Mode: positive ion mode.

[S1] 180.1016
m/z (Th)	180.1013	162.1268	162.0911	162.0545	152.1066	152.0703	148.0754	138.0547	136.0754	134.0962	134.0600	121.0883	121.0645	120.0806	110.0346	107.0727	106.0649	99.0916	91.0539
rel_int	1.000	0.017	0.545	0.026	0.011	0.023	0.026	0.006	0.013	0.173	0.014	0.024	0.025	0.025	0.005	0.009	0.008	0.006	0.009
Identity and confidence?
Likely formula C10H13NO2 ([M+H]+, ion C10H14NO2+). It comes off at 1.1 min.
Candidates for C10H13NO2 [M+H]+, with the chance of each: fusaric acid, CCCCc1ccc(C(=O)O)nc1, p=0.10; 3-(5-ethyl-2-pyridinyl)propanoic acid, CCc1ccc(CCC(=O)O)nc1, p=0.04; something else, p=0.86
Annotated peaks: 180.1013: C10H14NO2+ (precursor); 162.0911: C10H12NO+ (H2O lost); 152.0703: C8H10NO2+ (C2H4 lost); 148.0754: C9H10NO+ (CH4O lost); 134.0962: C9H12N+ (CH2O2 lost); 121.0645: C8H9O+ (C2H5NO lost); 120.0806: C8H10N+ (C2H4O2 lost)

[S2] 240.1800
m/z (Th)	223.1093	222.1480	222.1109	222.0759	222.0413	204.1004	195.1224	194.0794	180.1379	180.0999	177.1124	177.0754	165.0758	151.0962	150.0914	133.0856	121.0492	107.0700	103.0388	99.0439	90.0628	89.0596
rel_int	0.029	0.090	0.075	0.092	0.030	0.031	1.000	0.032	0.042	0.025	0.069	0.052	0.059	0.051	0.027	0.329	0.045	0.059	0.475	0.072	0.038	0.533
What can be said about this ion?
Likely formula C10H22O5 ([M+NH4]+, ion C10H26NO5+). It comes off at 1.2 min.
Candidates for C10H22O5 [M+NH4]+, with the chance of each: 3,6,9,12-Tetraoxatetradecan-1-ol, CCOCCOCCOCCOCCO, p=0.43; something else, p=0.57
Annotated peaks: 195.1224: C8H19O5+ (C2H7N lost); 177.1124: C8H17O4+ (C2H9NO lost); 151.0962: C6H15O4+ (C4H11NO lost); 121.0492: C4H9O4+; 107.0700: C4H11O3+; 103.0388: C4H7O3+; 99.0439: C5H7O2+; 89.0596: C4H9O2+

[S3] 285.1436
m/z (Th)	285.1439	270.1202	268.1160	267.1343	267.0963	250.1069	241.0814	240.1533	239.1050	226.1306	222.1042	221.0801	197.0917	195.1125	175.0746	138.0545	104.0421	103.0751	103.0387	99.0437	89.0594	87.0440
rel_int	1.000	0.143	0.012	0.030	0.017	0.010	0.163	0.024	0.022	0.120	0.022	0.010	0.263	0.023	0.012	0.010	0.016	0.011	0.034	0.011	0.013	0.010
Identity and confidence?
Likely formula C13H20N2O5 ([M+H]+, ion C13H21N2O5+). It comes off at 1.4 min.
Candidates for C13H20N2O5 [M+H]+, with the chance of each: Palythene, CC=CNC1=C(OC)C(=NCC(=O)O)CC(O)(CO)C1, p=0.31; something else, p=0.69
Annotated peaks: 285.1439: C13H21N2O5+ (precursor); 270.1202: C12H18N2O5+•; 267.1343: C13H19N2O4+ (H2O lost); 241.0814: C10H13N2O5+ (C3H8 lost); 226.1306: C11H18N2O3+•; 197.0917: C9H13N2O3+ (C4H8O2 lost); 195.1125: C10H15N2O2+ (C3H6O3 lost); 175.0746: C11H11O2+; 103.0751: C5H11O2+; 103.0387: C4H7O3+; 99.0437: C5H7O2+; 89.0594: C4H9O2+

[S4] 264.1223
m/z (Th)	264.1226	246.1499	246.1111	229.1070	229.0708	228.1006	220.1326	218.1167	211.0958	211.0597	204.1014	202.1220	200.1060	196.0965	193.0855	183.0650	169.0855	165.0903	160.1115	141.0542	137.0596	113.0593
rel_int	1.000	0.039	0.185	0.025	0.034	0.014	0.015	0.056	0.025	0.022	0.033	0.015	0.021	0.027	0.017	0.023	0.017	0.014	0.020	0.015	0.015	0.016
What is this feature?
Ion formula C14H18NO4+; adduct and structure open. It comes off at 1.9 min.
Annotated peaks: 264.1226: C14H18NO4+ (precursor); 246.1111: C14H16NO3+ (H2O lost); 228.1006: C14H14NO2+ (2 H2O lost); 220.1326: C13H18NO2+ (CO2 lost); 218.1167: C13H16NO2+ (CH2O2 lost); 211.0958: C11H15O4+ (C3H3N lost); 204.1014: C12H14NO2+ (C2H4O2 lost); 202.1220: C13H16NO+ (CH2O3 lost); 200.1060: C13H14NO+ (CH2O2 + H2O lost); 196.0965: C10H14NO3+ (C4H4O lost); 193.0855: C11H13O3+ (C3H5NO lost); 183.0650: C9H11O4+ (C5H7N lost); 169.0855: C9H13O3+ (C5H5NO lost); 165.0903: C10H13O2+ (C4H5NO2 lost); 160.1115: C11H14N+; 141.0542: C7H9O3+; 137.0596: C8H9O2+; 113.0593: C6H9O2+

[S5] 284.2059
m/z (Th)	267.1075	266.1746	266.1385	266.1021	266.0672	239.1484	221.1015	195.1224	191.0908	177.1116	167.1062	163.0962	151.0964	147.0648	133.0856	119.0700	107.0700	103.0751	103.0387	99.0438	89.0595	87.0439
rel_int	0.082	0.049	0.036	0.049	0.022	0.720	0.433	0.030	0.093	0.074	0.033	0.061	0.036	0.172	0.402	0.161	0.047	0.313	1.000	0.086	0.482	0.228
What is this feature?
Likely formula C12H26O6 ([M+NH4]+, ion C12H30NO6+). It comes off at 2.1 min.
Annotated peaks: 239.1484: C10H23O6+ (C2H7N lost); 147.0648: C6H11O4+; 119.0700: C5H11O3+; 107.0700: C4H11O3+; 103.0751: C5H11O2+; 103.0387: C4H7O3+; 99.0438: C5H7O2+; 89.0595: C4H9O2+; 87.0439: C4H7O2+

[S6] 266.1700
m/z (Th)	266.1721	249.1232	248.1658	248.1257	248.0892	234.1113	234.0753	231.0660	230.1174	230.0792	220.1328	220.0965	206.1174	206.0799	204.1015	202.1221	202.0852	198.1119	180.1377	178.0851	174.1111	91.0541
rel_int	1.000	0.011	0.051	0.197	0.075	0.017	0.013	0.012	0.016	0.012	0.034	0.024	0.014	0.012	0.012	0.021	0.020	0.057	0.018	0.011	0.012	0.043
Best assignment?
Unassigned. It comes off at 2.6 min.

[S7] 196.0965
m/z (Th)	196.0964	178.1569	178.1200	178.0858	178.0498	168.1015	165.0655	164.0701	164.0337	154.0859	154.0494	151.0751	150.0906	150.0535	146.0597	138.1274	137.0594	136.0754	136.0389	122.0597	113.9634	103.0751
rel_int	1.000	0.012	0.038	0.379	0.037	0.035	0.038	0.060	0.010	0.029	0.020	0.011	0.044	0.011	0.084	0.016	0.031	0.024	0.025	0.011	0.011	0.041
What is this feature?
Likely formula C10H13NO3 ([M+H]+, ion C10H14NO3+). It comes off at 2.6 min.
Annotated peaks: 196.0964: C10H14NO3+ (precursor); 178.0858: C10H12NO2+ (H2O lost); 168.1015: C9H14NO2+ (CO lost); 164.0701: C9H10NO2+ (CH4O lost); 154.0859: C8H12NO2+ (C2H2O lost); 154.0494: C7H8NO3+ (C3H6 lost); 150.0906: C9H12NO+ (CH2O2 lost); 146.0597: C9H8NO+ (CH6O2 lost); 137.0594: C8H9O2+ (C2H5NO lost); 136.0754: C8H10NO+ (C2H4O2 lost); 136.0389: C7H6NO2+ (C3H8O lost); 103.0751: C5H11O2+ (C5H3NO lost)

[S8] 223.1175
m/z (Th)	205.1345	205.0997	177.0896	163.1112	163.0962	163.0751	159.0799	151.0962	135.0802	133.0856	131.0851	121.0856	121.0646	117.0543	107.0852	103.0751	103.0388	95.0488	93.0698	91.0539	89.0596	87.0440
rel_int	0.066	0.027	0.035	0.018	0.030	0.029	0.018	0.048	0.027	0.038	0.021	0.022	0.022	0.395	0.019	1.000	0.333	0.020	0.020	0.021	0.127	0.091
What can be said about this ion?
Likely formula C9H18O6 ([M+H]+, ion C9H19O6+). It comes off at 2.8 min.
Annotated peaks: 151.0962: C6H15O4+ (C3H4O2 lost); 117.0543: C5H9O3+; 103.0751: C5H11O2+; 103.0388: C4H7O3+; 89.0596: C4H9O2+; 87.0440: C4H7O2+
